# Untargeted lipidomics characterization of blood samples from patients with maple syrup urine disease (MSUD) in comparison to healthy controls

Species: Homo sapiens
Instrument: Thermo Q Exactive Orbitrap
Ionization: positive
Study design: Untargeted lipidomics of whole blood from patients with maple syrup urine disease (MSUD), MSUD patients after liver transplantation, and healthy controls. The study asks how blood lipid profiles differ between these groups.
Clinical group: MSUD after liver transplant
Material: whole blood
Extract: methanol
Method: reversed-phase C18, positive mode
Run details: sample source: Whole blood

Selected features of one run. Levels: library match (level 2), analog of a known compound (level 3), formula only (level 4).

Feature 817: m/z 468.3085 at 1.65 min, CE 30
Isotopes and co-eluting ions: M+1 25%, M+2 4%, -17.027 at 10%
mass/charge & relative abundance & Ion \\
79.9975 & 0.303 &  \\
89.0603 & 0.568 & C4H9O2+ \\
327.2890 & 1.000 &  \\
447.4105 & 0.389 &  \\
448.2633 & 0.393 &  \\
-> Fragments are those of a lysophosphatidylethanolamine. Mass fits LPE 17:0, C22H46NO7P, as [M+H]+.

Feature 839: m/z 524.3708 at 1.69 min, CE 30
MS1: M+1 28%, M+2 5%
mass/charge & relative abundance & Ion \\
86.0973 & 0.057 & C5H12N+ \\
125.0000 & 0.022 &  \\
184.0733 & 1.000 & C5H15NO4P+ \\
-> Composition C26H55NO7P+; not identified further.

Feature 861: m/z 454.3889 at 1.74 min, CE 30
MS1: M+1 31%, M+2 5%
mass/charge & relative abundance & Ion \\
57.0707 & 0.022 &  \\
60.0819 & 0.139 & C3H10N+ \\
71.0865 & 0.023 &  \\
85.0292 & 1.000 & C4H5O2+ \\
97.1017 & 0.025 &  \\
144.1023 & 0.023 &  \\
157.0498 & 0.020 &  \\
454.3893 & 0.453 & C27H52NO4+ precursor \\
-> Composition C27H52NO4+; not identified further. Class: Fatty Acyls.

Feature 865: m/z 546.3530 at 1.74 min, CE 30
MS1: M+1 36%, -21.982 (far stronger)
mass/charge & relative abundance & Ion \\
86.0972 & 0.171 & C5H12N+ \\
104.1075 & 1.000 & C5H14NO+ \\
146.9819 & 0.204 & C2H5NaO4P+ \\
341.3058 & 0.125 & C21H41O3+ \\
487.2798 & 0.760 & C23H45NaO7P+ (loss of C3H9N) \\
546.3512 & 0.060 & C26H54NNaO7P+ precursor \\
-> [M+Na]+ of LPC 18:0, C26H54NO7P; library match, given at the level the spectrum supports.

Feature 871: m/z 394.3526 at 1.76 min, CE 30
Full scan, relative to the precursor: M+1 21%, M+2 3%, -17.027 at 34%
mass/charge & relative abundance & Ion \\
57.0709 & 0.207 & C4H9+ \\
71.0863 & 0.597 & C5H11+ \\
79.9010 & 0.237 &  \\
89.0602 & 1.000 &  \\
133.0856 & 0.664 &  \\
195.1226 & 0.718 & C8H19O5+ \\
304.6873 & 0.265 &  \\
367.8123 & 0.214 &  \\
-> C21H48NO5+; most likely C21H44O5 as [M+NH4]+. No structure assigned.
Candidates for C21H44O5 [M+NH4]+, with the chance of each: 0.30 2-[2-[2-(2-tridecoxyethoxy)ethoxy]ethoxy]ethanol, CCCCCCCCCCCCCOCCOCCOCCOCCO | 0.05 2-[2-[2-[2-(11-methyldodecoxy)ethoxy]ethoxy]ethoxy]ethanol, CC(C)CCCCCCCCCCOCCOCCOCCOCCO | 0.65 other

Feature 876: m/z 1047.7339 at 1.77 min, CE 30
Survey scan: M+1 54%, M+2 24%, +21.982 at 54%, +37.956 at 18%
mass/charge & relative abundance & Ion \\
76.1031 & 0.313 &  \\
104.1074 & 1.000 & C5H14NO+ \\
109.1367 & 0.347 &  \\
184.0734 & 0.804 & C5H15NO4P+ \\
524.3686 & 0.827 &  \\
821.7691 & 0.454 &  \\
927.7889 & 0.376 &  \\
-> Composition C52H109N2O14P2+; not identified further.

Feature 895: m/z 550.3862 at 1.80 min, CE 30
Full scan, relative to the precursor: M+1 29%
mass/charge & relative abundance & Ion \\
86.0970 & 0.155 & C5H12N+ \\
98.0571 & 0.054 &  \\
104.1075 & 0.833 & C5H14NO+ \\
184.0734 & 1.000 & C5H15NO4P+ \\
532.3753 & 0.069 &  \\
550.3897 & 0.081 & C28H57NO7P+ precursor \\
-> Lipid: LPC 20:1 (C28H56NO7P, [M+H]+).

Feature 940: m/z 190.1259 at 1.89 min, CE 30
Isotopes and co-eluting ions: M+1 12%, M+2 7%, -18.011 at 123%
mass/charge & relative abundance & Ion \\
57.0707 & 0.387 & C4H9+ \\
115.1192 & 0.121 &  \\
134.0633 & 0.317 & C5H12NOS+ (loss of C4H8) \\
174.8390 & 0.113 &  \\
187.1537 & 0.104 &  \\
190.1256 & 1.000 & C9H20NOS+ precursor \\
-> Composition C9H20NOS+; not identified further.

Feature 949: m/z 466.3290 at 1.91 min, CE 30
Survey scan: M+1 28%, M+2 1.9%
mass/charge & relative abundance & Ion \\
84.0815 & 0.041 & C5H10N+ \\
88.1126 & 0.048 & C5H14N+ \\
155.0106 & 0.061 & C3H8O5P+ \\
294.2888 & 0.022 &  \\
294.3154 & 1.000 & C20H40N+ \\
312.3260 & 0.364 & C20H42NO+ \\
392.2919 & 0.070 &  \\
448.3199 & 0.142 & C23H47NO5P+ (loss of H2O) \\
466.3294 & 0.152 & C23H49NO6P+ precursor \\
-> C23H49NO6P+; most likely C23H48NO6P as [M+H]+. No structure assigned.

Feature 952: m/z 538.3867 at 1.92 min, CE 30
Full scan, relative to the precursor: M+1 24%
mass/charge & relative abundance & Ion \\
104.1076 & 0.796 & C5H14NO+ \\
161.8056 & 0.276 &  \\
180.1921 & 0.293 &  \\
184.0736 & 1.000 & C5H15NO4P+ \\
299.0615 & 0.462 &  \\
-> LPC 19:0, C27H56NO7P, [M+H]+; lysophosphatidylcholine by its class-specific fragments.

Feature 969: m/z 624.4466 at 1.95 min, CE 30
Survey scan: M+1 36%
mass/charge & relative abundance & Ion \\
59.0708 & 0.047 &  \\
63.8885 & 0.048 &  \\
69.8877 & 0.042 &  \\
111.1171 & 0.054 & C8H15+ \\
141.0182 & 0.092 & C6H5O4+ \\
153.8374 & 0.049 &  \\
165.0912 & 1.000 & C10H13O2+ \\
239.0954 & 0.068 &  \\
256.9522 & 0.060 &  \\
259.7085 & 0.059 &  \\
274.2033 & 0.052 & C14H28NO4+ \\
431.3893 & 0.090 & C29H51O2+ \\
438.3506 & 0.058 &  \\
-> C35H62NO8+; most likely C35H58O8 as [M+NH4]+. No structure assigned. Class: Prenol lipids.
Candidates for C35H58O8 [M+NH4]+, with the chance of each: 0.21 Cc1c(C)c2c(c(C)c1OC1OC(C(=O)O)C(O)C(O)C1O)CCC(C)(CCCC(C)CCCC(C)CCCC(C)C)O2 (in silico) | 0.79 other

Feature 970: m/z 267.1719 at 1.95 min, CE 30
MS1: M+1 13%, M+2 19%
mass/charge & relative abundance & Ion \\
65.0233 & 0.083 &  \\
70.0166 & 0.089 &  \\
80.9475 & 0.093 &  \\
83.0348 & 0.087 &  \\
89.0675 & 0.128 &  \\
98.9847 & 1.000 & H4O4P+ \\
131.1080 & 0.097 &  \\
154.8470 & 0.095 &  \\
238.1372 & 0.100 &  \\
-> Composition C12H28O4P+; not identified further.
Candidates for C12H27O4P [M+H]+, with the chance of each: 0.27 Tributyl phosphate, CCCCOP(=O)(OCCCC)OCCCC | 0.05 Triisobutyl phosphate, CC(C)COP(=O)(OCC(C)C)OCC(C)C | 0.68 other

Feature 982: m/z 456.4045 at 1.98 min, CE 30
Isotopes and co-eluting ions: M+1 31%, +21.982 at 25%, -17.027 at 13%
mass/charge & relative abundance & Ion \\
60.0817 & 0.161 & C3H10N+ \\
85.0292 & 1.000 & C4H5O2+ \\
88.1128 & 0.069 & C5H14N+ \\
123.9903 & 0.055 &  \\
129.8522 & 0.061 &  \\
285.2627 & 0.061 &  \\
397.3336 & 0.096 & C24H45O4+ (loss of C3H9N) \\
456.4023 & 0.501 & C27H54NO4+ precursor \\
-> acylcarnitine; CAR 20:0; C27H53NO4; [M+H]+.

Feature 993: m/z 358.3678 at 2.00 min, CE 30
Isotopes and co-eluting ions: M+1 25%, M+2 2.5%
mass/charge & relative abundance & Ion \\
52.9090 & 0.011 &  \\
88.0764 & 0.032 &  \\
88.1128 & 0.013 &  \\
90.9871 & 0.010 &  \\
106.0867 & 0.039 &  \\
168.8785 & 0.012 &  \\
216.9405 & 0.011 &  \\
340.3583 & 0.035 & C22H46NO+ (loss of H2O) \\
358.3678 & 1.000 & C22H48NO2+ precursor \\
-> Composition C22H48NO2+; not identified further.

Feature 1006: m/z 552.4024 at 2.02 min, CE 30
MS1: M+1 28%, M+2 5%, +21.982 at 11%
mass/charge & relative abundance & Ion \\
60.0818 & 0.044 & C3H10N+ \\
86.0972 & 0.081 & C5H12N+ \\
104.1076 & 0.746 & C5H14NO+ \\
132.9176 & 0.036 &  \\
161.1831 & 0.035 &  \\
184.0734 & 1.000 & C5H15NO4P+ \\
234.8596 & 0.042 &  \\
260.8962 & 0.038 &  \\
411.3510 & 0.044 & C25H47O4+ \\
534.3917 & 0.063 & C28H57NO6P+ (loss of H2O) \\
552.3987 & 0.111 & C28H59NO7P+ precursor \\
-> Fragments are those of a lysophosphatidylcholine. Mass fits LPC 20:0, C28H58NO7P, as [M+H]+.

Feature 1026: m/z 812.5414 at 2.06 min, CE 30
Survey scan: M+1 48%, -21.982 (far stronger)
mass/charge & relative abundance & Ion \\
56.9748 & 0.119 &  \\
86.0970 & 0.253 & C5H12N+ \\
102.8560 & 0.147 &  \\
115.8630 & 0.149 &  \\
123.8892 & 0.149 &  \\
150.1168 & 0.171 &  \\
163.8516 & 0.156 &  \\
184.0723 & 0.825 &  \\
274.1956 & 0.168 &  \\
295.1862 & 0.192 &  \\
308.2650 & 0.143 &  \\
338.1638 & 0.181 &  \\
629.4761 & 1.000 &  \\
656.6390 & 0.172 &  \\
736.3657 & 0.189 &  \\
752.9501 & 0.195 &  \\
753.4701 & 0.216 & C39H71NaO10P+ (loss of C3H9N) \\
-> Composition C42H80NNaO10P+; not identified further. This ion alone may not settle the call.

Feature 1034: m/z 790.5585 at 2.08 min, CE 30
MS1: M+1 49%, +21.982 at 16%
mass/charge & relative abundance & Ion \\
86.0972 & 0.079 & C5H12N+ \\
124.9998 & 0.027 &  \\
184.0733 & 1.000 & C5H15NO4P+ \\
-> Composition C42H81NO10P+; not identified further.

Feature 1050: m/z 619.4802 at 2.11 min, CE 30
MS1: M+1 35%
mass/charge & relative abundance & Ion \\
62.9196 & 0.035 &  \\
86.0972 & 0.052 & C5H12N+ \\
184.0732 & 1.000 & C5H15NO4P+ \\
240.0363 & 0.038 &  \\
429.4214 & 0.047 &  \\
434.9745 & 0.038 &  \\
511.9742 & 0.044 &  \\
541.8461 & 0.041 &  \\
611.0602 & 0.039 &  \\
-> sphingomyelin; SM 28:1;O2; C33H67N2O6P; [M+H]+.

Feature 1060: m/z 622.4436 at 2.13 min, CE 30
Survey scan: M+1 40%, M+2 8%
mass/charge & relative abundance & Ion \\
63.9928 & 0.029 &  \\
86.0970 & 0.077 & C5H12N+ \\
125.0000 & 0.044 & C2H6O4P+ \\
134.8454 & 0.035 &  \\
184.0734 & 1.000 & C5H15NO4P+ \\
450.5522 & 0.044 &  \\
489.8253 & 0.043 &  \\
539.0845 & 0.044 &  \\
-> Lipid: PC 24:0 (C32H64NO8P, [M+H]+).

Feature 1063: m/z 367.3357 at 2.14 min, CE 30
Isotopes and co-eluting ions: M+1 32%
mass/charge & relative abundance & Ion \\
81.0704 & 0.519 & C6H9+ \\
93.0706 & 0.398 & C7H9+ \\
97.1014 & 0.322 & C7H13+ \\
133.1014 & 0.371 & C10H13+ \\
145.1012 & 0.629 & C11H13+ \\
159.1173 & 0.479 & C12H15+ \\
173.1324 & 0.274 & C13H17+ \\
367.3362 & 1.000 & C27H43+ precursor \\
-> Tentative composition C27H43+.

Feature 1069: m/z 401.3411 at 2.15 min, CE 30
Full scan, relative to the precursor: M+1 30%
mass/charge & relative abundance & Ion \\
69.0707 & 0.029 & C5H9+ \\
81.0706 & 0.124 & C6H9+ \\
83.0860 & 0.026 & C6H11+ \\
95.0862 & 0.111 & C7H11+ \\
97.1018 & 0.022 &  \\
109.1018 & 0.064 & C8H13+ \\
111.1168 & 0.032 &  \\
121.1015 & 0.033 & C9H13+ \\
123.1171 & 0.031 & C9H15+ \\
125.0599 & 0.024 &  \\
135.1168 & 0.032 & C10H15+ \\
145.1014 & 0.028 & C11H13+ \\
147.1167 & 0.028 & C11H15+ \\
157.1013 & 0.032 & C12H13+ \\
159.1168 & 0.043 & C12H15+ \\
163.1113 & 0.022 &  \\
173.1329 & 0.025 & C13H17+ \\
175.1116 & 0.073 & C12H15O+ \\
253.1948 & 0.024 &  \\
365.3195 & 0.080 &  \\
383.3311 & 0.152 & C27H43O+ (loss of H2O) \\
401.3412 & 1.000 & C27H45O2+ precursor \\
-> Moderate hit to 7-Oxocholesterol, CC(C)CCCC(C)C1CCC2C3C(=O)C=C4CC(O)CCC4(C)C3CCC12C; C27H44O2 as [M+H]+. The formula is firmer than the structure.

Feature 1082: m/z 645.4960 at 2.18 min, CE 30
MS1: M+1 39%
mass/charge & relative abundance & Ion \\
86.0968 & 0.036 &  \\
106.9171 & 0.032 &  \\
184.0733 & 1.000 & C5H15NO4P+ \\
194.2343 & 0.041 &  \\
291.8365 & 0.033 &  \\
-> Lipid: SM 30:2;O2 (C35H69N2O6P, [M+H]+).

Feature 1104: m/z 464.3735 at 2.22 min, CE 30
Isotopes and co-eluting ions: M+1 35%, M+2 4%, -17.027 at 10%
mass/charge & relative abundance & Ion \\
57.0709 & 0.027 &  \\
69.9758 & 0.020 &  \\
74.0973 & 1.000 & C4H12N+ \\
88.1130 & 0.254 & C5H14N+ \\
116.0537 & 0.026 &  \\
172.1160 & 0.043 &  \\
219.1169 & 0.025 &  \\
390.7109 & 0.029 &  \\
-> Composition C28H50NO4+; not identified further.

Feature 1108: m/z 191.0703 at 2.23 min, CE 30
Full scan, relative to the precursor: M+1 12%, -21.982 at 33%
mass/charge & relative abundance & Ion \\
121.0288 & 0.026 &  \\
149.0235 & 1.000 & C8H5O3+ (loss of C3H6) \\
-> Composition C11H11O3+; not identified further.
Candidates for C11H12O4 [M+H-H2O]+, with the chance of each: 0.40 2-propoxycarbonylbenzoic acid, CCCOC(=O)c1ccccc1C(=O)O | 0.60 other

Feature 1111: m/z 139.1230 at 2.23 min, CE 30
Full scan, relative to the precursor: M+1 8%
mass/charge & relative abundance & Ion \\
83.0611 & 0.030 & C4H7N2+ (loss of C4H8) \\
109.0765 & 0.013 & C6H9N2+ (loss of C2H6) \\
110.0843 & 0.055 &  \\
121.0288 & 0.009 &  \\
124.0994 & 0.006 &  \\
139.1230 & 1.000 & C8H15N2+ precursor \\
-> C8H15N2+; most likely C8H14N2 as [M+H]+. No structure assigned.
